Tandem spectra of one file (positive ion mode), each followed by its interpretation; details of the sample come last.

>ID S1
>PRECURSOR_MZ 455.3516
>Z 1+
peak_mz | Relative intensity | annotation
455.354 | 999 | C30H47O3+ (precursor)
107.086 | 380 | C8H11+
95.086 | 370 | C7H11+
109.102 | 309 | C8H13+
137.133 | 262 | 
437.345 | 262 | 
81.071 | 261 | C6H9+
121.101 | 238 | C9H13+
93.070 | 226 | C7H9+
105.070 | 208 | C8H9+
97.102 | 196 | 
131.086 | 196 | C10H11+
119.086 | 194 | C9H11+
145.101 | 190 | C11H13+
91.055 | 185 | C7H7+
83.086 | 171 | C6H11+
123.117 | 169 | C9H15+
135.117 | 160 | C10H15+
215.143 | 154 | 
133.101 | 152 | C10H13+
327.232 | 142 | 
79.055 | 141 | C6H7+
159.117 | 138 | C12H15+
157.101 | 135 | C12H13+
147.117 | 130 | C11H15+
135.080 | 128 | C9H11O+
171.117 | 125 | C13H15+
299.201 | 125 | 
Call: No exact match. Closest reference: Ergosterol peroxide, CC(C)C(C)C=CC(C)C1CCC2C1(C)CCC1C23C=CC2(CC(O)CCC12C)OO3 ([M+H]+ 429.3363), shifted by +26.0157 (+C2H2). Formula C30H46O3, [M+H]+. Treat the relationship as a lead only. Observed at 9.8 min.

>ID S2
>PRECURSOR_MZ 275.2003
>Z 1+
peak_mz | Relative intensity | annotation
275.200 | 999 | C18H27O2+ (precursor)
91.055 | 578 | C7H7+
119.086 | 577 | C9H11+
105.070 | 565 | C8H9+
133.101 | 527 | C10H13+
173.132 | 450 | C13H17+
95.086 | 368 | C7H11+
147.117 | 329 | C11H15+
131.086 | 322 | C10H11+
81.070 | 254 | C6H9+
161.132 | 254 | C12H17+
159.117 | 237 | C12H15+
93.070 | 234 | C7H9+
145.101 | 228 | C11H13+
79.055 | 219 | C6H7+
117.070 | 184 | C9H9+
107.086 | 166 | C8H11+
121.101 | 158 | C9H13+
239.179 | 132 | C18H23+ (loss of 2 H2O)
257.190 | 121 | C18H25O+ (loss of H2O)
109.101 | 116 | C8H13+
157.101 | 113 | C12H13+
183.117 | 112 | 
169.101 | 108 | 
171.117 | 108 | C13H15+
129.070 | 102 | C10H9+
197.132 | 97 | C15H17+ (loss of C3H10O2)
187.112 | 82 | C13H15O+ (loss of C5H12O)
Call: Ion formula C18H27O2+; adduct and structure open. Confidence 1.00. Observed at 9.8 min.

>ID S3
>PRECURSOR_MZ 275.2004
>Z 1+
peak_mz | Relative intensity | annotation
275.200 | 999 | C18H27O2+ (precursor)
133.101 | 506 | C10H13+
119.086 | 482 | C9H11+
91.055 | 470 | C7H7+
105.070 | 458 | C8H9+
173.132 | 422 | C13H17+
95.086 | 296 | C7H11+
131.086 | 295 | C10H11+
147.117 | 254 | C11H15+
161.132 | 242 | C12H17+
159.117 | 212 | C12H15+
81.070 | 204 | C6H9+
93.070 | 197 | C7H9+
145.101 | 195 | C11H13+
117.070 | 160 | C9H9+
79.055 | 155 | C6H7+
107.086 | 149 | C8H11+
257.190 | 148 | C18H25O+ (loss of H2O)
121.101 | 147 | C9H13+
239.179 | 144 | C18H23+ (loss of 2 H2O)
109.101 | 123 | C8H13+
157.101 | 118 | C12H13+
183.117 | 117 | 
171.117 | 116 | C13H15+
197.132 | 105 | C15H17+ (loss of C3H10O2)
169.101 | 104 | 
129.070 | 94 | C10H9+
187.112 | 89 | C13H15O+ (loss of C5H12O)
Call: Ion formula C18H27O2+; adduct and structure open. Confidence 1.00. Observed at 9.6 min.

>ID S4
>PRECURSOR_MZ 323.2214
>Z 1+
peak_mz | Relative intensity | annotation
305.211 | 999 | C19H29O3+ (loss of H2O)
323.222 | 832 | C19H31O4+ (precursor)
137.060 | 235 | C8H9O2+
163.112 | 228 | C11H15O+
277.216 | 186 | C18H29O2+ (loss of CH2O2)
259.206 | 176 | C18H27O+ (loss of CH2O2 + H2O)
97.065 | 165 | C6H9O+
287.201 | 153 | C19H27O2+ (loss of 2 H2O)
93.070 | 110 | C7H9+
81.070 | 98 | C6H9+
95.086 | 95 | C7H11+
121.101 | 91 | C9H13+
121.065 | 74 | C8H9O+
107.086 | 73 | C8H11+
109.101 | 67 | C8H13+
131.086 | 56 | C10H11+
135.117 | 56 | C10H15+
133.101 | 56 | C10H13+
105.070 | 53 | C8H9+
137.096 | 53 | C9H13O+
147.117 | 50 | C11H15+
149.096 | 50 | C10H13O+
119.086 | 50 | C9H11+
123.044 | 49 | C7H7O2+
79.055 | 48 | C6H7+
109.065 | 40 | C7H9O+
175.112 | 40 | C12H15O+
123.081 | 40 | C8H11O+
Call: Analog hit: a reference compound | CC1=C(CCC(C)CC(=O)O)C2(C)CCCC(C)(C)C2C(=O)C1 | [M+H]+ | delta +1.9793 | +O -CH2. Formula C19H30O4, [M+H]+. The formula is firmer than the structure. Observed at 9.9 min.

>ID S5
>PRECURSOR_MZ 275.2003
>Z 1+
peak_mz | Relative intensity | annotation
275.200 | 999 | C18H27O2+ (precursor)
91.055 | 525 | C7H7+
105.070 | 400 | C8H9+
133.101 | 396 | C10H13+
119.086 | 392 | C9H11+
173.132 | 386 | C13H17+
95.086 | 265 | C7H11+
131.086 | 247 | C10H11+
147.117 | 246 | C11H15+
161.132 | 205 | C12H17+
145.101 | 199 | C11H13+
81.070 | 194 | C6H9+
257.190 | 178 | C18H25O+ (loss of H2O)
159.117 | 165 | C12H15+
93.070 | 165 | C7H9+
117.070 | 165 | C9H9+
239.179 | 152 | C18H23+ (loss of 2 H2O)
183.117 | 147 | 
79.055 | 141 | C6H7+
107.086 | 131 | C8H11+
121.101 | 130 | C9H13+
169.101 | 127 | 
109.101 | 114 | C8H13+
157.101 | 114 | C12H13+
197.132 | 106 | C15H17+ (loss of C3H10O2)
171.117 | 101 | C13H15+
129.070 | 95 | C10H9+
215.179 | 92 | C16H23+ (loss of C2H4O2)
Call: Ion formula C18H27O2+; adduct and structure open. Confidence 1.00. Observed at 9.7 min.

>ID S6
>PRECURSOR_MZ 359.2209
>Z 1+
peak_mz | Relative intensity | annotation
93.070 | 999 | C7H9+
91.055 | 917 | C7H7+
79.055 | 896 | C6H7+
107.049 | 839 | C7H7O+
131.086 | 806 | C10H11+
105.070 | 786 | C8H9+
81.070 | 765 | C6H9+
117.070 | 642 | C9H9+
119.086 | 562 | C9H11+
111.044 | 543 | C6H7O2+
129.070 | 518 | C10H9+
121.101 | 503 | C9H13+
341.210 | 474 | 
133.065 | 474 | C9H9O+
95.086 | 444 | C7H11+
159.080 | 443 | C11H11O+
145.101 | 434 | C11H13+
149.096 | 407 | C10H13O+
107.086 | 407 | C8H11+
109.065 | 400 | C7H9O+
95.050 | 386 | C6H7O+
143.086 | 385 | C11H11+
133.101 | 383 | C10H13+
81.034 | 340 | C5H5O+
85.065 | 340 | C5H9O+
147.080 | 325 | C10H11O+
85.029 | 316 | C4H5O2+
157.101 | 310 | C12H13+
Call: Ion formula C22H31O4+; adduct and structure open. Confidence 1.00. Observed at 9.8 min.

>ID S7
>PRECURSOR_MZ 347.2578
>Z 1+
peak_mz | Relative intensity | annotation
347.258 | 999 | C22H35O3+ (precursor)
149.096 | 826 | C10H13O+
163.112 | 269 | C11H15O+
95.086 | 99 | C7H11+
119.086 | 96 | C9H11+
107.086 | 93 | C8H11+
91.055 | 93 | C7H7+
93.070 | 89 | C7H9+
81.070 | 87 | C6H9+
329.246 | 86 | 
105.070 | 84 | C8H9+
133.101 | 81 | C10H13+
121.101 | 77 | C9H13+
135.081 | 72 | C9H11O+
147.117 | 70 | C11H15+
145.101 | 68 | C11H13+
109.101 | 68 | C8H13+
177.127 | 59 | C12H17O+
159.117 | 58 | C12H15+
79.055 | 56 | C6H7+
123.081 | 53 | C8H11O+
131.086 | 44 | C10H11+
109.065 | 44 | C7H9O+
161.132 | 42 | C12H17+
135.117 | 42 | C10H15+
161.096 | 38 | C11H13O+
173.133 | 37 | C13H17+
137.096 | 35 | C9H13O+
Call: Ion formula C22H35O3+; adduct and structure open. Confidence 1.00. Observed at 9.8 min.

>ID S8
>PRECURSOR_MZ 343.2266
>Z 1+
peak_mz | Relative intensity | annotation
131.086 | 999 | C10H11+
143.085 | 953 | C11H11+
117.070 | 941 | C9H9+
91.055 | 912 | C7H7+
129.070 | 897 | C10H9+
105.070 | 772 | C8H9+
93.070 | 754 | C7H9+
343.226 | 711 | C22H31O3+ (precursor)
145.101 | 679 | C11H13+
119.086 | 678 | C9H11+
79.055 | 665 | C6H7+
325.216 | 664 | C22H29O2+ (loss of H2O)
85.065 | 661 | C5H9O+
169.101 | 653 | C13H13+
181.101 | 647 | C14H13+
157.101 | 644 | C12H13+
183.117 | 626 | C14H15+
81.070 | 574 | C6H9+
141.070 | 559 | C11H9+
133.101 | 545 | C10H13+
171.117 | 536 | C13H15+
155.085 | 490 | C12H11+
107.049 | 480 | C7H7O+
95.086 | 465 | C7H11+
159.117 | 430 | C12H15+
137.096 | 411 | C9H13O+
139.112 | 405 | C9H15O+
207.117 | 395 | 
Call: Ion formula C22H31O3+; adduct and structure open. Confidence 1.00. Observed at 9.8 min.

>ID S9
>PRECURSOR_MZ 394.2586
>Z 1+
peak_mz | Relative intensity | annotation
91.055 | 999 | C7H7+
93.070 | 893 | C7H9+
81.034 | 859 | C5H5O+
117.070 | 795 | C9H9+
105.070 | 744 | C8H9+
131.086 | 679 | C10H11+
81.070 | 655 | C6H9+
79.055 | 648 | C6H7+
119.086 | 531 | C9H11+
135.080 | 450 | C9H11O+
129.070 | 445 | C10H9+
107.086 | 415 | C8H11+
145.101 | 390 | C11H13+
133.101 | 349 | C10H13+
143.086 | 347 | C11H11+
95.086 | 319 | C7H11+
95.050 | 311 | C6H7O+
109.065 | 307 | C7H9O+
107.050 | 263 | C7H7O+
137.060 | 253 | C8H9O2+
141.070 | 236 | C11H9+
121.101 | 232 | C9H13+
169.101 | 228 | C13H13+
159.117 | 226 | C12H15+
111.044 | 211 | C6H7O2+
121.065 | 205 | C8H9O+
155.085 | 200 | C12H11+
157.101 | 199 | C12H13+
Call: C22H36NO5+; most likely C22H32O5 as [M+NH4]+. No structure assigned. Confidence 0.95. Observed at 9.6 min.

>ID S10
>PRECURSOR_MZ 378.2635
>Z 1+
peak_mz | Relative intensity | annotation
91.055 | 999 | C7H7+
131.086 | 905 | C10H11+
117.070 | 846 | C9H9+
105.070 | 804 | C8H9+
93.070 | 741 | C7H9+
119.086 | 706 | C9H11+
129.070 | 694 | C10H9+
79.055 | 692 | C6H7+
143.086 | 681 | C11H11+
145.101 | 572 | C11H13+
81.070 | 553 | C6H9+
169.101 | 525 | C13H13+
157.101 | 496 | C12H13+
107.086 | 421 | C8H11+
95.086 | 412 | C7H11+
133.101 | 408 | C10H13+
171.117 | 404 | C13H15+
155.085 | 399 | C12H11+
141.070 | 396 | C11H9+
183.117 | 345 | C14H15+
147.117 | 317 | C11H15+
159.117 | 314 | C12H15+
181.101 | 299 | C14H13+
121.101 | 296 | C9H13+
185.132 | 228 | C14H17+
147.080 | 226 | C10H11O+
195.117 | 209 | C15H15+
167.085 | 206 | C13H11+
Call: C22H36NO4+; most likely C22H32O4 as [M+NH4]+. No structure assigned. Confidence 0.97. Observed at 9.8 min.
Candidates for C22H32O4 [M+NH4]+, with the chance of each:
  Iloprost, CC#CCC(C)C(O)C=CC1C(O)CC2CC(=CCCCC(=O)O)CC21 (0.48)
  not listed (0.52)

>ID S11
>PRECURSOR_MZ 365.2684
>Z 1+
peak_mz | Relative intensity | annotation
151.112 | 999 | C10H15O+
123.081 | 478 | C8H11O+
347.258 | 425 | C22H35O3+ (loss of H2O)
321.242 | 276 | C20H33O3+ (loss of C2H4O)
149.096 | 179 | C10H13O+
95.086 | 117 | C7H11+
291.232 | 90 | C19H31O2+ (loss of C3H6O2)
81.070 | 87 | C6H9+
109.065 | 82 | C7H9O+
109.101 | 80 | C8H13+
179.143 | 77 | C12H19O+
163.112 | 70 | C11H15O+
161.132 | 66 | C12H17+
107.086 | 65 | C8H11+
121.101 | 57 | C9H13+
93.070 | 45 | C7H9+
329.247 | 45 | C22H33O2+ (loss of 2 H2O)
137.096 | 44 | C9H13O+
133.101 | 41 | C10H13+
119.086 | 39 | 
135.117 | 38 | 
83.086 | 37 | 
105.070 | 34 | 
111.081 | 33 | 
147.117 | 30 | 
365.270 | 29 | C22H37O4+ (precursor)
167.107 | 29 | 
79.055 | 27 | 
Call: Ion formula C22H37O4+; adduct and structure open. Confidence 0.99. Observed at 9.7 min.

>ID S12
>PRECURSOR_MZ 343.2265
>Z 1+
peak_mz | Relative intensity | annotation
143.085 | 999 | C11H11+
131.086 | 828 | C10H11+
91.055 | 767 | C7H7+
117.070 | 742 | C9H9+
325.216 | 736 | C22H29O2+ (loss of H2O)
129.070 | 684 | C10H9+
145.101 | 655 | C11H13+
105.070 | 624 | C8H9+
93.070 | 584 | C7H9+
343.226 | 584 | C22H31O3+ (precursor)
119.086 | 553 | C9H11+
81.070 | 550 | C6H9+
169.101 | 531 | C13H13+
227.179 | 520 | C17H23+
171.117 | 518 | C13H15+
141.070 | 507 | C11H9+
157.101 | 499 | C12H13+
95.086 | 473 | C7H11+
133.101 | 465 | C10H13+
79.055 | 443 | C6H7+
159.117 | 402 | C12H15+
183.117 | 402 | C14H15+
155.085 | 371 | C12H11+
107.086 | 350 | C8H11+
185.132 | 329 | C14H17+
181.101 | 303 | C14H13+
173.132 | 300 | C13H17+
147.117 | 285 | C11H15+
Call: Ion formula C22H31O3+; adduct and structure open. Confidence 1.00. Observed at 9.7 min.

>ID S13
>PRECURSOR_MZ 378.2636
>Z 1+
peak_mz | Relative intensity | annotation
91.055 | 999 | C7H7+
93.070 | 995 | C7H9+
131.086 | 939 | C10H11+
79.055 | 906 | C6H7+
117.070 | 881 | C9H9+
143.085 | 818 | C11H11+
105.070 | 795 | C8H9+
129.070 | 743 | C10H9+
169.101 | 738 | C13H13+
145.101 | 679 | C11H13+
119.086 | 668 | C9H11+
81.070 | 666 | C6H9+
95.086 | 562 | C7H11+
157.101 | 543 | C12H13+
141.070 | 524 | C11H9+
107.086 | 521 | C8H11+
183.117 | 506 | C14H15+
133.101 | 488 | C10H13+
155.085 | 484 | C12H11+
171.117 | 463 | C13H15+
181.101 | 421 | C14H13+
121.101 | 406 | C9H13+
159.117 | 371 | C12H15+
83.050 | 357 | C5H7O+
209.132 | 345 | 
185.132 | 340 | C14H17+
197.132 | 285 | C15H17+
195.117 | 277 | C15H15+
Call: C22H36NO4+; most likely C22H32O4 as [M+NH4]+. No structure assigned. Confidence 0.96. Observed at 9.7 min.
Candidates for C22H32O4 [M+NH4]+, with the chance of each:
  Iloprost, CC#CCC(C)C(O)C=CC1C(O)CC2CC(=CCCCC(=O)O)CC21 (0.48)
  not listed (0.52)

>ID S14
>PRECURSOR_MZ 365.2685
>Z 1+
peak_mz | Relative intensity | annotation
347.258 | 999 | C22H35O3+ (loss of H2O)
151.112 | 742 | C10H15O+
291.232 | 412 | C19H31O2+ (loss of C3H6O2)
149.096 | 305 | C10H13O+
123.081 | 295 | C8H11O+
109.065 | 218 | 
95.086 | 175 | C7H11+
163.112 | 154 | C11H15O+
321.242 | 142 | C20H33O3+ (loss of C2H4O)
81.070 | 135 | C6H9+
107.086 | 124 | C8H11+
109.101 | 109 | C8H13+
121.101 | 106 | C9H13+
163.148 | 101 | C12H19+
137.096 | 85 | C9H13O+
83.086 | 84 | 
93.070 | 84 | C7H9+
111.081 | 82 | 
167.107 | 69 | C10H15O2+
365.268 | 66 | C22H37O4+ (precursor)
119.086 | 62 | C9H11+
307.226 | 60 | 
97.102 | 58 | C7H13+
135.117 | 58 | C10H15+
161.132 | 58 | C12H17+
173.132 | 53 | C13H17+
179.143 | 51 | C12H19O+
133.101 | 50 | C10H13+
Call: Level 3: related to the [M+H-H2O]+ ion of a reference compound, CC(CCC1(C)C(C)CCC2(CO)C(CO)=CCCC21)CC(=O)O, with +C2H4O (+44.0262 Da). That gives C22H37O4+. The scaffold is a hypothesis. Observed at 9.9 min.

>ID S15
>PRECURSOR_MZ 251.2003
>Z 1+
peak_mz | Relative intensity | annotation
95.086 | 999 | C7H11+
81.070 | 941 | C6H9+
109.101 | 861 | C8H13+
251.200 | 357 | C16H27O2+ (precursor)
123.117 | 350 | C9H15+
135.117 | 165 | C10H15+
121.101 | 153 | C9H13+
93.070 | 145 | C7H9+
107.086 | 129 | C8H11+
79.055 | 108 | C6H7+
215.179 | 102 | C16H23+ (loss of 2 H2O)
149.132 | 96 | C11H17+
133.101 | 83 | C10H13+
159.117 | 83 | 
173.132 | 83 | C13H17+ (loss of C3H10O2)
131.086 | 79 | C10H11+
233.190 | 70 | C16H25O+ (loss of H2O)
137.133 | 67 | C10H17+
163.112 | 64 | C11H15O+ (loss of C5H12O)
177.127 | 60 | C12H17O+ (loss of C4H10O)
149.096 | 60 | C10H13O+
145.101 | 59 | 
119.086 | 57 | C9H11+
195.138 | 50 | C12H19O2+ (loss of C4H8)
91.055 | 42 | C7H7+
191.143 | 41 | C13H19O+ (loss of C3H8O)
105.070 | 40 | 
147.117 | 40 | 
Call: Ion formula C16H27O2+; adduct and structure open. Confidence 1.00. Observed at 9.7 min.

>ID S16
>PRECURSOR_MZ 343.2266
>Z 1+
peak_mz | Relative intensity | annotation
91.055 | 999 | C7H7+
131.086 | 934 | C10H11+
117.070 | 905 | C9H9+
343.226 | 876 | C22H31O3+ (precursor)
143.085 | 854 | C11H11+
129.070 | 819 | C10H9+
105.070 | 785 | C8H9+
325.216 | 774 | C22H29O2+ (loss of H2O)
93.070 | 760 | C7H9+
145.101 | 709 | C11H13+
119.086 | 705 | C9H11+
157.101 | 682 | C12H13+
79.055 | 672 | C6H7+
169.101 | 660 | C13H13+
81.070 | 592 | C6H9+
183.117 | 559 | C14H15+
181.101 | 552 | C14H13+
171.117 | 534 | C13H15+
141.070 | 519 | C11H9+
133.101 | 493 | C10H13+
147.117 | 491 | C11H15+
85.065 | 486 | C5H9O+
155.085 | 471 | C12H11+
95.086 | 469 | C7H11+
159.117 | 436 | C12H15+
107.049 | 409 | C7H7O+
107.086 | 403 | C8H11+
197.132 | 337 | C15H17+
Call: Ion formula C22H31O3+; adduct and structure open. Confidence 1.00. Observed at 9.9 min.

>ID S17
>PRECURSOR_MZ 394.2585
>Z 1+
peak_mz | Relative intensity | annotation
81.034 | 999 | C5H5O+
91.055 | 973 | C7H7+
117.070 | 837 | C9H9+
131.086 | 837 | C10H11+
93.070 | 791 | C7H9+
105.070 | 760 | C8H9+
79.055 | 727 | C6H7+
81.070 | 663 | C6H9+
119.086 | 504 | C9H11+
145.101 | 490 | C11H13+
129.070 | 473 | C10H9+
107.086 | 439 | C8H11+
95.086 | 428 | C7H11+
133.101 | 400 | C10H13+
143.086 | 383 | C11H11+
95.050 | 362 | C6H7O+
107.049 | 341 | C7H7O+
121.101 | 315 | C9H13+
159.117 | 292 | C12H15+
141.054 | 280 | C7H9O3+
111.044 | 279 | C6H7O2+
169.101 | 267 | C13H13+
155.085 | 252 | C12H11+
141.070 | 244 | C11H9+
157.101 | 227 | C12H13+
109.102 | 220 | C8H13+
135.081 | 218 | C9H11O+
147.117 | 217 | C11H15+
Call: C22H36NO5+; most likely C22H32O5 as [M+NH4]+. No structure assigned. Confidence 0.96. Observed at 9.7 min.

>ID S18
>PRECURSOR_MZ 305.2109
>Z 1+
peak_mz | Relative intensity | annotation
137.060 | 999 | C8H9O2+
81.070 | 152 | C6H9+
305.212 | 117 | C19H29O3+ (precursor)
111.044 | 115 | C6H7O2+
95.086 | 91 | C7H11+
109.065 | 69 | C7H9O+
259.206 | 65 | C18H27O+ (loss of CH2O2)
161.096 | 61 | C11H13O+
147.117 | 58 | C11H15+
175.112 | 57 | C12H15O+
109.102 | 53 | C8H13+
107.086 | 50 | C8H11+
161.132 | 48 | C12H17+
231.211 | 44 | C17H27+ (loss of C2H2O3)
125.060 | 44 | C7H9O2+
163.112 | 43 | C11H15O+
121.101 | 40 | C9H13+
149.096 | 40 | C10H13O+
93.070 | 40 | 
149.133 | 39 | 
133.101 | 39 | 
277.216 | 37 | 
119.086 | 36 | 
241.195 | 35 | 
79.055 | 35 | 
123.081 | 34 | 
151.075 | 31 | 
159.117 | 30 | 
Call: Ion formula C19H29O3+; adduct and structure open. Confidence 0.98. Observed at 9.8 min.

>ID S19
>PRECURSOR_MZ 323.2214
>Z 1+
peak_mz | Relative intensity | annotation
137.060 | 999 | C8H9O2+
305.211 | 505 | C19H29O3+ (loss of H2O)
323.225 | 205 | C19H31O4+ (precursor)
277.216 | 172 | C18H29O2+ (loss of CH2O2)
111.044 | 134 | C6H7O2+
81.070 | 130 | C6H9+
259.205 | 129 | C18H27O+ (loss of CH2O2 + H2O)
95.086 | 125 | C7H11+
161.132 | 79 | C12H17+
123.081 | 76 | C8H11O+
231.211 | 66 | C17H27+ (loss of C2H4O4)
147.117 | 66 | C11H15+
161.096 | 64 | C11H13O+
163.112 | 62 | C11H15O+
175.112 | 59 | C12H15O+
93.070 | 59 | C7H9+
109.101 | 57 | C8H13+
121.101 | 55 | C9H13+
241.195 | 54 | C18H25+ (loss of CH6O4)
109.065 | 54 | C7H9O+
107.086 | 53 | C8H11+
149.096 | 53 | C10H13O+
125.060 | 53 | C7H9O2+
149.132 | 50 | C11H17+
119.086 | 46 | C9H11+
175.148 | 46 | C13H19+
133.101 | 45 | C10H13+
105.070 | 42 | C8H9+
Call: Ion formula C19H31O4+; adduct and structure open. Confidence 0.99. Observed at 9.8 min.

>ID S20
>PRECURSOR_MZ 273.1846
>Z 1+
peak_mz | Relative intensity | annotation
273.185 | 999 | C18H25O2+ (precursor)
213.164 | 687 | C16H21+ (loss of C2H4O2)
131.086 | 564 | C10H11+
117.070 | 458 | C9H9+
119.086 | 415 | C9H11+
105.070 | 411 | C8H9+
91.055 | 411 | C7H7+
145.101 | 384 | C11H13+
159.117 | 360 | C12H15+
171.117 | 340 | C13H15+
93.070 | 318 | C7H9+
173.133 | 317 | C13H17+
133.101 | 296 | C10H13+
143.086 | 288 | C11H11+
79.055 | 288 | C6H7+
157.101 | 286 | C12H13+
129.070 | 255 | C10H9+
95.086 | 222 | C7H11+
255.174 | 194 | C18H23O+ (loss of H2O)
161.132 | 184 | C12H17+
81.071 | 178 | C6H9+
185.132 | 166 | C14H17+ (loss of C4H8O2)
237.164 | 160 | C18H21+ (loss of 2 H2O)
107.086 | 157 | C8H11+
211.148 | 149 | C16H19+ (loss of C2H6O2)
147.117 | 149 | C11H15+
121.101 | 147 | C9H13+
227.179 | 116 | C17H23+ (loss of CH2O2)
Call: Ion formula C18H25O2+; adduct and structure open. Confidence 1.00. Observed at 9.8 min.

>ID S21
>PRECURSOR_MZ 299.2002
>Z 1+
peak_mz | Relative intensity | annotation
299.200 | 999 | C20H27O2+ (precursor)
95.086 | 417 | C7H11+
129.070 | 345 | C10H9+
171.117 | 328 | C13H15+
143.086 | 318 | C11H11+
281.267 | 307 | 
157.101 | 301 | C12H13+
117.070 | 256 | C9H9+
131.086 | 250 | C10H11+
281.188 | 250 | 
81.070 | 245 | C6H9+
93.070 | 234 | C7H9+
91.055 | 234 | C7H7+
105.070 | 229 | C8H9+
145.101 | 211 | C11H13+
169.101 | 205 | C13H13+
263.179 | 204 | C20H23+ (loss of 2 H2O)
79.055 | 198 | C6H7+
159.117 | 196 | C12H15+
185.132 | 194 | C14H17+
183.117 | 184 | C14H15+
119.086 | 183 | C9H11+
133.101 | 179 | C10H13+
197.133 | 172 | C15H17+
239.179 | 147 | C18H23+ (loss of C2H4O2)
155.086 | 146 | C12H11+
107.086 | 146 | C8H11+
121.101 | 145 | C9H13+
Call: Ion formula C20H27O2+; adduct and structure open. Confidence 1.00. Observed at 9.7 min.

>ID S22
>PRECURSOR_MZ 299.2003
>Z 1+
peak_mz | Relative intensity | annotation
299.200 | 999 | C20H27O2+ (precursor)
129.070 | 296 | C10H9+
143.086 | 288 | C11H11+
171.117 | 272 | C13H15+
281.189 | 259 | 
157.101 | 229 | C12H13+
95.086 | 221 | C7H11+
117.070 | 220 | C9H9+
131.086 | 215 | C10H11+
183.117 | 200 | C14H15+
185.132 | 198 | C14H17+
91.055 | 195 | C7H7+
145.101 | 189 | C11H13+
263.179 | 189 | 
169.101 | 188 | C13H13+
93.070 | 176 | C7H9+
197.132 | 167 | C15H17+
119.086 | 165 | C9H11+
133.101 | 163 | C10H13+
159.117 | 159 | C12H15+
105.070 | 156 | C8H9+
81.070 | 152 | C6H9+
79.055 | 140 | C6H7+
155.085 | 139 | C12H11+
239.179 | 137 | C18H23+ (loss of C2H4O2)
107.086 | 119 | C8H11+
121.101 | 116 | C9H13+
221.132 | 108 | C17H17+ (loss of C3H10O2)
Call: Ion formula C20H27O2+; adduct and structure open. Confidence 1.00. Observed at 9.6 min.

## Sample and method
Species named by the depositors: Lingulodinium
Mass spectrometer: Q Exactive
Setting: coastal pier, red tide bloom
Method: positive mode
Material: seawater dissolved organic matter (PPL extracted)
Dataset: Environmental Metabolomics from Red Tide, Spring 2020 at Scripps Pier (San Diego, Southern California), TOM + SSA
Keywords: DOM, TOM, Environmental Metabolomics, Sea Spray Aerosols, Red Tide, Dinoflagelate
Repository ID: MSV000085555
